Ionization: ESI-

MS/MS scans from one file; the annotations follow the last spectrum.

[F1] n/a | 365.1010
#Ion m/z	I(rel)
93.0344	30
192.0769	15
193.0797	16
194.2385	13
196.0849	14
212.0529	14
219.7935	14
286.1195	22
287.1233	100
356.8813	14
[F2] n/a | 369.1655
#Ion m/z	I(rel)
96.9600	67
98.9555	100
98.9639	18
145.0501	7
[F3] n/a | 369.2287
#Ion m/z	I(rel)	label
59.0132	30	C2H3O2-
70.9650	2
71.0134	4	C3H3O2-
83.0498	10	C5H7O-
85.0294	2
95.0501	15	C6H7O-
115.0401	100	C5H7O3-
123.0451	7	C7H7O2-
127.0758	19	C7H11O2-
149.0972	8	C10H13O-
193.0868	2
217.1601	5	C15H21O-
229.1076	3
369.2281	98	precursor
[F4] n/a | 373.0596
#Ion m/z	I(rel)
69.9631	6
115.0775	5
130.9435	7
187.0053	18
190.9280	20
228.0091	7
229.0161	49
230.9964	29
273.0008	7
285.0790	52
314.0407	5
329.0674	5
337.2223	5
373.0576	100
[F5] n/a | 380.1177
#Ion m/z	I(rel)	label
79.9571	30
80.9647	3
122.0373	18	C7H6O2-•
300.1605	100	C18H22NO3- loss of SO3
380.1173	67	precursor

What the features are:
F1 (365.1010): No annotation.
F2 (369.1655): Unknown.
F3 (369.2287): C20H33O6-; most likely C20H34O6 as [M-H]-. No structure assigned. Likely class: Fatty Acyls.
Ranked candidates for C20H34O6 [M-H]-: CCCCCC=CCC(O)C1CC(O)C(C=CC(O)CCCC(=O)O)O1 18%; CCCCCC=CCC(O)C=CC1OC(C(O)CCCC(=O)O)CC1O 8%; CCCCCC=CCC(O)C=CC(O)C1CC(O)C(CCCC(=O)O)O1 7%; not listed 67%
F4 (373.0596): Unknown.
F5 (380.1177): C18H22NO6S-; most likely C18H23NO6S as [M-H]-. No structure assigned.
